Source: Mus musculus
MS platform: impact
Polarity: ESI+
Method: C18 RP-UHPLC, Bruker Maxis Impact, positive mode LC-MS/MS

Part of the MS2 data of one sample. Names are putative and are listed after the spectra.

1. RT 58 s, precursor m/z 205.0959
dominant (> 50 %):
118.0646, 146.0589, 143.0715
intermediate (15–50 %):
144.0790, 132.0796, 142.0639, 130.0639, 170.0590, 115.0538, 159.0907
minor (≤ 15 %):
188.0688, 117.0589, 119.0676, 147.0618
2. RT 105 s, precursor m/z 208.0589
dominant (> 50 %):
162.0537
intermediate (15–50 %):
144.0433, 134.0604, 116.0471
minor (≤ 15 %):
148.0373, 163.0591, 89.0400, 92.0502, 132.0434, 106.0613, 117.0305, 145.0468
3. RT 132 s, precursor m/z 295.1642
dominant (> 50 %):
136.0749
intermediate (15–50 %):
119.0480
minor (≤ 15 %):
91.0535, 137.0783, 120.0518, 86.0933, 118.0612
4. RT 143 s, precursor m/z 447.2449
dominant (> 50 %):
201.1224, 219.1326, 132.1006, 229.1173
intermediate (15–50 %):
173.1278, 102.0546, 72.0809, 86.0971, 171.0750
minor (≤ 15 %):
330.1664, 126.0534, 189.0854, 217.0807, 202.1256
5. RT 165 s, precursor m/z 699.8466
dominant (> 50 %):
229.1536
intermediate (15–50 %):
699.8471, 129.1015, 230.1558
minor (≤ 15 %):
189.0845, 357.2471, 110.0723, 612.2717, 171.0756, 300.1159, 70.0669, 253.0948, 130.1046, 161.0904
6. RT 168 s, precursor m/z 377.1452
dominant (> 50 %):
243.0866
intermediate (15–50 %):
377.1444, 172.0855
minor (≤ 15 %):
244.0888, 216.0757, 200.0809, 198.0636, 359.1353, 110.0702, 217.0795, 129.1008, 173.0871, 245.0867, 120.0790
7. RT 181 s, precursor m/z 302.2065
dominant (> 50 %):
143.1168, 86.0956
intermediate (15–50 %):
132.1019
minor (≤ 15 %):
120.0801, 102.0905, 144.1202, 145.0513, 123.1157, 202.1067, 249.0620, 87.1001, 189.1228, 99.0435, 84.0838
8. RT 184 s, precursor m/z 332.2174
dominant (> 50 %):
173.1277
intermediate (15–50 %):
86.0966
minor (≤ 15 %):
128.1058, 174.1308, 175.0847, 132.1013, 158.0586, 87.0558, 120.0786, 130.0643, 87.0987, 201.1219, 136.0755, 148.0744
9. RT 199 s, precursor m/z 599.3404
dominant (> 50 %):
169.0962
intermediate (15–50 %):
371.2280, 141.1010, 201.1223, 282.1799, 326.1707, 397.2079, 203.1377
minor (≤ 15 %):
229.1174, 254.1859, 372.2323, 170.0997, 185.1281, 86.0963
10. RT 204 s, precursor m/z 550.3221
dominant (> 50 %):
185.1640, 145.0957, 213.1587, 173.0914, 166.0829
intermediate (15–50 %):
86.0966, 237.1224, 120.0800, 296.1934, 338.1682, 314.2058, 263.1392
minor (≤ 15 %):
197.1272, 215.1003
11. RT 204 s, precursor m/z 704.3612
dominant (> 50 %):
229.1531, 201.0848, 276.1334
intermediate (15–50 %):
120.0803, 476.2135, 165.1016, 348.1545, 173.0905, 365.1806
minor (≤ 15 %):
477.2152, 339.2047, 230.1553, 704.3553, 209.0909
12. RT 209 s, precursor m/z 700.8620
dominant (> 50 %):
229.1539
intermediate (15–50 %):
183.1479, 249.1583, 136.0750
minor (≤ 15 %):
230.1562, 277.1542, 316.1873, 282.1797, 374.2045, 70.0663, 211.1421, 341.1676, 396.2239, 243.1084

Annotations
1 (205.0959): Putatively Tryptophan (C11H12N2O2, [M+H]+): NC(Cc1c[nH]c2ccccc12)C(=O)O
2 (208.0589): Ion C10H10NO4+, likely [M+H]+ of C10H9NO4; structure open. Class: Indoles and derivatives.
Possible structures for C10H9NO4 [M+H]+ (probability): 2-(7-hydroxy-2-oxo-1,3-dihydroindol-3-yl)acetic acid, O=C(O)CC1C(=O)Nc2c(O)cccc21: 0.14; 2-(6-hydroxy-2-oxo-1,3-dihydroindol-3-yl)acetic acid, O=C(O)CC1C(=O)Nc2cc(O)ccc21: 0.05; 2-(5-hydroxy-2-oxo-1,3-dihydroindol-3-yl)acetic acid, O=C(O)CC1C(=O)Nc2ccc(O)cc21 (in silico): 0.03; not listed: 0.78
3 (295.1642): H-Tyr-Leu-OH, CC(C)CC(NC(=O)C(N)Cc1ccc(O)cc1)C(=O)O or a close isomer (C15H22N2O4, [M+H]+). Class: Carboxylic acids and derivatives.
Possible structures for C15H22N2O4 [M+H]+ (probability): H-Tyr-Leu-OH, CC(C)CC(NC(=O)C(N)Cc1ccc(O)cc1)C(=O)O: 0.41; H-Tyr-Ile-OH, CCC(C)C(NC(=O)C(N)Cc1ccc(O)cc1)C(=O)O: 0.09; not listed: 0.50
4 (447.2449): Ion C19H35N4O8+, likely [M+H]+ of C19H34N4O8; structure open.
5 (699.8466): Not annotated.
6 (377.1452): Level 2: Riboflavin | C17H20N4O6 | [M+H]+ | Cc1cc2nc3c(=O)[nH]c(=O)nc-3n(CC(O)C(O)C(O)CO)c2cc1C
7 (302.2065): Ion C14H28N3O4+, likely [M+H]+ of C14H27N3O4; structure open.
Possible structures for C14H27N3O4 [M+H]+ (probability): Gly-Ile-Ile, CCC(C)C(NC(=O)C(NC(=O)CN)C(C)CC)C(=O)O: 0.17; Gly-Leu-Ile, CCC(C)C(NC(=O)C(CC(C)C)NC(=O)CN)C(=O)O: 0.05; Gly-Ile-Leu, CCC(C)C(NC(=O)CN)C(=O)NC(CC(C)C)C(=O)O: 0.04; not listed: 0.74
8 (332.2174): Tentative composition C15H30N3O5+.
Possible structures for C15H29N3O5 [M+H]+ (probability): Ser-Leu-Leu, CC(C)CC(NC(=O)C(CC(C)C)NC(=O)C(N)CO)C(=O)O: 0.15; Ser-Ile-Ile, CCC(C)C(NC(=O)C(NC(=O)C(N)CO)C(C)CC)C(=O)O: 0.04; Thr-Val-Leu, CC(C)CC(NC(=O)C(NC(=O)C(N)C(C)O)C(C)C)C(=O)O: 0.04; Ser-Ile-Leu, CCC(C)C(NC(=O)C(N)CO)C(=O)NC(CC(C)C)C(=O)O: 0.04; Ser-Leu-Ile, CCC(C)C(NC(=O)C(CC(C)C)NC(=O)C(N)CO)C(=O)O: 0.03; not listed: 0.70
9 (599.3404): Ion C27H47N6O9+, likely [M+H]+ of C27H46N6O9; structure open.
10 (550.3221): Ion C27H44N5O7+, likely [M+H]+ of C27H43N5O7; structure open. Class: Carboxylic acids and derivatives.
Possible structures for C27H43N5O7 [M+H]+ (probability): CC(C)CC(NC(=O)C(N)C(C)C)C(=O)NC(C(=O)NC(C)C(=O)NC(Cc1ccccc1)C(=O)O)C(C)O (in silico): 0.14; not listed: 0.86
11 (704.3612): Ion C33H50N7O10+, likely [M+H]+ of C33H49N7O10; structure open. Class: Polypeptides.
12 (700.8620): No confident match or formula.
